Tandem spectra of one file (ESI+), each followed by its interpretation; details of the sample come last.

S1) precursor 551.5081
81.0689;0.050
83.0853;0.045 [C6H11+]
85.1007;0.043 [C6H13+]
95.0855;0.132 [C7H11+]
97.1016;0.050 [C7H13+]
109.1016;0.094 [C8H13+]
123.1171;0.059 [C9H15+]
137.1333;0.033 [C10H17+]
151.1482;0.021 [C11H19+]
239.2390;0.054 [C16H31O+]
240.2408;0.023
299.2598;0.025 [C18H35O3+]
326.3075;0.023
551.5075;1.000 [C35H67O4+ precursor]
Call: The ion is C35H67O4+. Retention 14.8 min.

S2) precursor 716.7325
252.2699;0.081 [C17H34N+]
264.2702;1.000 [C18H34N+]
265.2734;0.218
280.2657;0.096 [C18H34NO+]
280.3021;0.071 [C19H38N+]
282.2805;0.127 [C18H36NO+]
292.3018;0.750 [C20H38N+]
293.3047;0.196
310.3129;0.103 [C20H40NO+]
320.3329;0.288 [C22H42N+]
321.3364;0.078
698.7215;0.203 [C48H92NO+ loss of H2O]
699.7260;0.119
716.7323;0.651 [C48H94NO2+ precursor]
Call: The ion is C48H94NO2+. Retention 14.8 min.

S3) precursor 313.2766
71.0847;0.216 [C5H11+]
79.0542;0.339 [C6H7+]
81.0697;0.315 [C6H9+]
85.1017;0.328 [C6H13+]
95.0852;1.000 [C7H11+]
97.1010;0.274 [C7H13+]
98.9839;0.416
103.0753;0.254 [C5H11O2+]
109.0299;0.303
109.1020;0.505 [C8H13+]
123.1171;0.252 [C9H15+ loss of C10H22O3]
213.0468;0.419
271.0529;0.350
313.2757;0.476 [C19H37O3+ precursor]
Call: The ion is C19H37O3+. Retention 14.8 min.

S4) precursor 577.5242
81.0691;0.047 [C6H9+]
83.0849;0.033 [C6H11+]
95.0856;0.100 [C7H11+]
97.1016;0.033 [C7H13+]
109.1011;0.092 [C8H13+]
111.1171;0.021 [C8H15+]
121.1010;0.051 [C9H13+]
123.1173;0.044 [C9H15+]
135.1173;0.041 [C10H15+]
149.1338;0.037 [C11H17+]
247.2430;0.037 [C18H31+]
265.2535;0.090 [C18H33O+]
519.5544;0.041
577.5225;1.000 [C37H69O4+ precursor]
Call: The ion is C37H69O4+. Retention 14.8 min.

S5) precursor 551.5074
81.0691;0.060 [C6H9+]
83.0853;0.032 [C6H11+]
85.1005;0.035 [C6H13+]
95.0855;0.130 [C7H11+]
97.1011;0.042 [C7H13+]
109.1020;0.120 [C8H13+]
123.1179;0.042 [C9H15+]
137.1325;0.035 [C10H17+]
239.2391;0.075 [C16H31O+]
299.2592;0.024 [C18H35O3+]
326.3082;0.022
492.5516;0.021
536.5775;0.020
551.5069;1.000 [C35H67O4+ precursor]
Call: The ion is C35H67O4+. Retention 14.8 min.

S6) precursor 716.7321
252.2709;0.104 [C17H34N+]
264.2700;1.000 [C18H34N+]
265.2738;0.186
280.2657;0.097 [C18H34NO+]
280.3010;0.082 [C19H38N+]
282.2804;0.123 [C18H36NO+]
292.3017;0.804 [C20H38N+]
293.3053;0.196
310.3113;0.089 [C20H40NO+]
320.3331;0.310 [C22H42N+]
452.4855;0.081 [C30H62NO+]
698.7206;0.280 [C48H92NO+ loss of H2O]
699.7240;0.129
716.7326;0.784 [C48H94NO2+ precursor]
Call: The ion is C48H94NO2+. Retention 14.8 min.

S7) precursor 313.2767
71.0848;0.246 [C5H11+]
79.0538;0.147 [C6H7+]
81.0695;0.397 [C6H9+]
82.0736;0.153
83.0861;0.222 [C6H11+]
85.1010;0.417 [C6H13+]
93.0706;0.206 [C7H9+]
95.0860;1.000 [C7H11+]
98.9843;0.381
109.0280;0.184
109.1009;0.413 [C8H13+]
213.0463;0.269
271.0515;0.204
313.2746;0.300 [C19H37O3+ precursor]
Call: The ion is C19H37O3+. Retention 14.8 min.

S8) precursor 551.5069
81.0699;0.035 [C6H9+]
83.0851;0.035 [C6H11+]
85.1011;0.037 [C6H13+]
95.0856;0.104 [C7H11+]
97.1016;0.035 [C7H13+]
109.1014;0.097 [C8H13+]
111.1178;0.020 [C8H15+]
123.1168;0.056 [C9H15+]
137.1328;0.021 [C10H17+]
239.2379;0.049 [C16H31O+]
299.2575;0.024 [C18H35O3+]
308.2975;0.020
326.3070;0.024
551.5064;1.000 [C35H67O4+ precursor]
Call: The ion is C35H67O4+. Retention 14.8 min.

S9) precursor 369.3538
91.0543;0.224 [C7H7+]
93.0699;0.223 [C7H9+]
95.0856;0.241 [C7H11+]
105.0703;0.384 [C8H9+]
119.0863;0.328 [C9H11+]
133.1014;0.361 [C10H13+]
135.1170;0.527 [C10H15+]
147.1173;0.818 [C11H15+]
149.1331;0.312 [C11H17+]
161.1328;1.000 [C12H17+]
175.1484;0.363 [C13H19+ loss of C14H26]
203.1805;0.212 [C15H23+ loss of C12H22]
215.1805;0.261 [C16H23+ loss of C11H22]
369.3542;0.423 [C27H45+ precursor]
Call: The ion is C27H45+. Retention 14.9 min.

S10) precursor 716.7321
135.1173;0.098 [C10H15+]
236.2390;0.100 [C16H30N+]
252.2699;0.115 [C17H34N+]
264.2704;1.000 [C18H34N+]
265.2536;0.097 [C18H33O+]
265.2733;0.266
282.2805;0.125 [C18H36NO+]
292.3019;0.812 [C20H38N+]
293.3051;0.176
320.3338;0.286 [C22H42N+]
452.4851;0.248 [C30H62NO+]
698.7230;0.235 [C48H92NO+ loss of H2O]
699.7248;0.134
716.7336;0.800 [C48H94NO2+ precursor]
Call: The ion is C48H94NO2+. Retention 14.9 min.

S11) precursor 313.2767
71.0847;0.289 [C5H11+]
81.0700;0.449 [C6H9+]
83.0861;0.178 [C6H11+]
85.1009;0.370 [C6H13+]
89.0595;0.254
95.0855;1.000 [C7H11+]
98.9838;0.343
109.0281;0.170
109.1016;0.531 [C8H13+]
121.1018;0.208 [C9H13+ loss of C10H24O3]
123.1170;0.297 [C9H15+ loss of C10H22O3]
213.0466;0.329
271.0506;0.168
313.2769;0.340 [C19H37O3+ precursor]
Call: The ion is C19H37O3+. Retention 14.9 min.

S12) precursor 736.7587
266.2863;0.039
284.2957;0.089 [C18H38NO+]
302.3071;0.021
312.3292;0.021
340.3604;0.025
396.4228;0.018
452.4847;0.046 [C30H62NO+]
700.7367;0.030
701.7420;0.022
718.7480;1.000 [C48H96NO2+ loss of H2O]
719.7514;0.613
720.7548;0.159
721.7594;0.039
736.7610;0.207 [C48H98NO3+ precursor]
Call: Likely formula C48H97NO3 ([M+H]+, ion C48H98NO3+). Retention 14.9 min.

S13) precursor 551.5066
81.0700;0.054 [C6H9+]
83.0855;0.033 [C6H11+]
85.1010;0.039 [C6H13+]
95.0854;0.119 [C7H11+]
97.1016;0.038 [C7H13+]
109.1015;0.148 [C8H13+]
123.1171;0.077 [C9H15+]
151.1486;0.024 [C11H19+]
239.2400;0.085
299.2600;0.030 [C18H35O3+]
308.2990;0.027
534.5295;0.033
535.5375;0.025
551.5072;1.000 [C35H67O4+ precursor]
Call: The ion is C35H67O4+. Retention 14.9 min.

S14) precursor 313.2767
71.0847;0.285 [C5H11+]
81.0695;0.572 [C6H9+]
83.0857;0.182 [C6H11+]
85.1013;0.148 [C6H13+]
93.0701;0.129 [C7H9+]
95.0858;1.000 [C7H11+]
97.1008;0.146 [C7H13+]
98.9842;0.350
109.1012;0.492 [C8H13+]
123.1165;0.234 [C9H15+ loss of C10H22O3]
207.0058;0.148
213.0464;0.189
271.0518;0.123
313.2755;0.337 [C19H37O3+ precursor]
Call: The ion is C19H37O3+. Retention 14.9 min.

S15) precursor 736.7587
137.0601;0.038
266.2864;0.035
284.2967;0.089 [C18H38NO+]
302.3055;0.027
312.3284;0.029
340.3597;0.027
452.4850;0.045 [C30H62NO+]
700.7378;0.032
701.7429;0.026
718.7473;1.000 [C48H96NO2+ loss of H2O]
719.7512;0.588
720.7545;0.174
721.7584;0.032
736.7607;0.200 [C48H98NO3+ precursor]
Call: Likely formula C48H97NO3 ([M+H]+, ion C48H98NO3+). Retention 14.9 min.

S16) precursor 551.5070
81.0696;0.053 [C6H9+]
83.0855;0.030 [C6H11+]
85.1019;0.024 [C6H13+]
95.0855;0.121 [C7H11+]
97.1019;0.044 [C7H13+]
109.1015;0.114 [C8H13+]
123.1170;0.071 [C9H15+]
137.1329;0.025 [C10H17+]
221.2305;0.023
239.2382;0.068 [C16H31O+]
299.2574;0.024 [C18H35O3+]
326.3059;0.025
534.5254;0.023
551.5067;1.000 [C35H67O4+ precursor]
Call: The ion is C35H67O4+. Retention 14.9 min.

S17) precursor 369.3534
93.0694;0.256 [C7H9+]
95.0854;0.286 [C7H11+]
105.0702;0.381 [C8H9+]
107.0871;0.213
109.1015;0.316 [C8H13+]
119.0858;0.332 [C9H11+]
121.1001;0.223
133.1020;0.262 [C10H13+]
135.1168;0.583 [C10H15+]
147.1170;0.673 [C11H15+]
149.1336;0.311 [C11H17+]
161.1334;1.000 [C12H17+]
175.1474;0.234
369.3538;0.438 [C27H45+ precursor]
Call: The ion is C27H45+. Class: Steroids and steroid derivatives. Retention 14.9 min.

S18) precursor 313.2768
71.0850;0.287 [C5H11+]
81.0693;0.324 [C6H9+]
83.0850;0.223 [C6H11+]
85.1005;0.255 [C6H13+]
89.0592;0.240
95.0851;1.000 [C7H11+]
97.1016;0.260 [C7H13+]
98.9843;0.254
103.0747;0.164 [C5H11O2+]
109.0293;0.191
109.1014;0.575 [C8H13+]
213.0475;0.164
271.0520;0.210
313.2749;0.278 [C19H37O3+ precursor]
Call: The ion is C19H37O3+. Retention 14.9 min.

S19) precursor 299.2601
71.0852;0.322 [C5H11+]
79.0560;0.283
81.0695;0.887 [C6H9+]
85.0999;0.422
91.0541;0.456 [C7H7+]
93.0717;0.401
95.0857;1.000 [C7H11+]
105.0685;0.243
107.0852;0.277 [C8H11+ loss of C10H24O3]
109.1016;0.481 [C8H13+ loss of C10H22O3]
135.1193;0.460
149.1329;0.280 [C11H17+ loss of C7H18O3]
243.2326;0.277 [C15H31O2+ loss of C3H4O]
299.2593;0.491 [C18H35O3+ precursor]
Call: The ion is C18H35O3+. Retention 14.9 min.

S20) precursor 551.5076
81.0694;0.049 [C6H9+]
83.0850;0.034 [C6H11+]
85.1010;0.025 [C6H13+]
95.0860;0.119 [C7H11+]
97.1008;0.030 [C7H13+]
109.1015;0.108 [C8H13+]
111.1165;0.018 [C8H15+]
123.1167;0.075 [C9H15+]
137.1338;0.026 [C10H17+]
151.1475;0.021
239.2387;0.054 [C16H31O+]
299.2589;0.031 [C18H35O3+]
313.2792;0.019
551.5075;1.000 [C35H67O4+ precursor]
Call: The ion is C35H67O4+. Retention 14.9 min.

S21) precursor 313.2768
71.0859;0.293 [C5H11+]
81.0697;0.590 [C6H9+]
83.0849;0.131 [C6H11+]
85.1008;0.264 [C6H13+]
89.0602;0.165
95.0857;1.000 [C7H11+]
97.1017;0.121 [C7H13+]
98.9839;0.234
109.0304;0.199
109.1020;0.538 [C8H13+]
123.1183;0.164 [C9H15+ loss of C10H22O3]
213.0453;0.282
271.0504;0.225
313.2753;0.326 [C19H37O3+ precursor]
Call: The ion is C19H37O3+. Retention 14.9 min.

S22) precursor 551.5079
81.0692;0.060 [C6H9+]
83.0854;0.032 [C6H11+]
85.1006;0.031 [C6H13+]
95.0861;0.112 [C7H11+]
97.1013;0.047 [C7H13+]
109.1013;0.104 [C8H13+]
123.1171;0.055 [C9H15+]
137.1317;0.028
221.2268;0.023 [C16H29+]
239.2378;0.081 [C16H31O+]
299.2589;0.020 [C18H35O3+]
326.3074;0.020
534.5310;0.021
551.5067;1.000 [C35H67O4+ precursor]
Call: The ion is C35H67O4+. Retention 15.0 min.

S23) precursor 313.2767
79.0529;0.409
81.0699;0.480 [C6H9+]
85.1010;0.431 [C6H13+]
89.0611;0.224
91.0552;0.219 [C7H7+]
93.0717;0.256
95.0855;0.759 [C7H11+]
98.9849;0.597
109.1015;1.000 [C8H13+]
123.1198;0.216
213.0465;0.397
257.2505;0.212
271.0566;0.319
313.2768;0.898 [C19H37O3+ precursor]
Call: The ion is C19H37O3+. Retention 15.0 min.

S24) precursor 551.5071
81.0696;0.058 [C6H9+]
83.0857;0.046 [C6H11+]
85.1008;0.032 [C6H13+]
95.0856;0.151 [C7H11+]
97.1015;0.057 [C7H13+]
109.1011;0.099 [C8H13+]
121.1040;0.023
123.1172;0.053 [C9H15+]
137.1333;0.039 [C10H17+]
151.1494;0.026 [C11H19+]
239.2395;0.055
240.2440;0.024
326.3085;0.048
551.5066;1.000 [C35H67O4+ precursor]
Call: The ion is C35H67O4+. Retention 15.0 min.

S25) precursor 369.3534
95.0854;0.245 [C7H11+]
105.0703;0.266 [C8H9+]
107.0865;0.238 [C8H11+]
109.1016;0.337 [C8H13+]
119.0861;0.286 [C9H11+]
133.1017;0.245 [C10H13+]
135.1168;0.497 [C10H15+]
147.1170;0.727 [C11H15+]
149.1333;0.388 [C11H17+]
161.1330;1.000 [C12H17+]
175.1485;0.388 [C13H19+ loss of C14H26]
189.1637;0.197 [C14H21+ loss of C13H24]
215.1805;0.187 [C16H23+ loss of C11H22]
369.3530;0.403 [C27H45+ precursor]
Call: The ion is C27H45+. Retention 15.0 min.

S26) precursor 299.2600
71.0855;0.455 [C5H11+]
81.0699;0.446 [C6H9+]
89.0628;0.266
91.0543;0.428 [C7H7+]
93.0710;0.265 [C7H9+]
95.0854;1.000 [C7H11+]
97.1002;0.188
98.9842;0.224
103.0767;0.282 [C5H11O2+ loss of C13H24O]
107.0854;0.323 [C8H11+ loss of C10H24O3]
109.1008;0.810 [C8H13+ loss of C10H22O3]
121.1052;0.268
243.2325;0.196 [C15H31O2+ loss of C3H4O]
299.2598;0.360 [C18H35O3+ precursor]
Call: The ion is C18H35O3+. Retention 15.0 min.

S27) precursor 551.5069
71.0847;0.027 [C5H11+]
81.0699;0.064 [C6H9+]
95.0858;0.157 [C7H11+]
97.1036;0.039
109.1016;0.192 [C8H13+]
123.1173;0.097 [C9H15+]
137.1341;0.027
151.1495;0.032 [C11H19+]
221.2270;0.028 [C16H29+]
239.2367;0.047 [C16H31O+]
240.2415;0.029
308.2999;0.023
326.3073;0.034
551.5070;1.000 [C35H67O4+ precursor]
Call: The ion is C35H67O4+. Class: Glycerolipids. Retention 15.0 min.

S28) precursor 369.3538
91.0544;0.293 [C7H7+]
95.0860;0.382 [C7H11+]
105.0702;0.396 [C8H9+]
107.0872;0.248
109.1017;0.326 [C8H13+]
119.0864;0.298 [C9H11+]
121.1019;0.259 [C9H13+]
133.1017;0.344 [C10H13+]
135.1174;0.616 [C10H15+]
147.1177;0.879 [C11H15+]
149.1329;0.484 [C11H17+]
161.1330;1.000 [C12H17+]
175.1486;0.536 [C13H19+ loss of C14H26]
369.3532;0.572 [C27H45+ precursor]
Call: The ion is C27H45+. Retention 15.0 min.

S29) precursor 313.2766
71.0847;0.151 [C5H11+]
81.0699;0.567 [C6H9+]
83.0868;0.200 [C6H11+]
85.1011;0.200 [C6H13+]
89.0597;0.173
91.0546;0.137 [C7H7+]
95.0858;1.000 [C7H11+]
98.9855;0.419
103.0765;0.189 [C5H11O2+]
109.0289;0.163
109.1015;0.405 [C8H13+]
213.0467;0.360
271.0520;0.284
313.2744;0.462 [C19H37O3+ precursor]
Call: The ion is C19H37O3+. Retention 15.0 min.

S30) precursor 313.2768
71.0851;0.441 [C5H11+]
79.0540;0.354 [C6H7+]
81.0699;0.624 [C6H9+]
83.0852;0.316 [C6H11+]
85.1013;0.388 [C6H13+]
95.0859;1.000 [C7H11+]
97.1022;0.209 [C7H13+]
98.9849;0.433
103.0750;0.201 [C5H11O2+]
109.1014;0.535 [C8H13+]
123.1187;0.283
213.0458;0.249
271.0533;0.225
313.2747;0.676 [C19H37O3+ precursor]
Call: The ion is C19H37O3+. Retention 15.1 min.

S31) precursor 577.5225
81.0689;0.038
83.0844;0.036
93.0691;0.033
95.0857;0.150 [C7H11+]
97.1012;0.073 [C7H13+]
109.1017;0.102 [C8H13+]
121.1018;0.053 [C9H13+]
123.1175;0.062 [C9H15+]
135.1178;0.049 [C10H15+]
149.1333;0.041 [C11H17+]
239.2390;0.032 [C16H31O+]
247.2434;0.050 [C18H31+]
265.2540;0.104 [C18H33O+]
577.5225;1.000 [C37H69O4+ precursor]
Call: The ion is C37H69O4+. Retention 15.1 min.

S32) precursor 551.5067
81.0696;0.068 [C6H9+]
95.0853;0.191 [C7H11+]
97.1008;0.076 [C7H13+]
109.1016;0.104 [C8H13+]
137.1333;0.060 [C10H17+]
239.2383;0.086 [C16H31O+]
308.2986;0.062
309.3051;0.034
313.2735;0.043 [C19H37O3+]
326.3067;0.121
327.3181;0.040
534.5305;0.065
535.5283;0.034
551.5069;1.000 [C35H67O4+ precursor]
Call: The ion is C35H67O4+. Class: Glycerolipids. Retention 15.1 min.

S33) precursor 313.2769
71.0845;0.177
81.0694;0.438 [C6H9+]
83.0856;0.203 [C6H11+]
85.1012;0.449 [C6H13+]
91.0543;0.276 [C7H7+]
93.0692;0.162 [C7H9+]
95.0858;1.000 [C7H11+]
98.9833;0.281
107.0876;0.145
109.1009;0.524 [C8H13+]
123.1172;0.302 [C9H15+ loss of C10H22O3]
257.2510;0.194
271.0529;0.168
313.2763;0.480 [C19H37O3+ precursor]
Call: The ion is C19H37O3+. Retention 15.1 min.

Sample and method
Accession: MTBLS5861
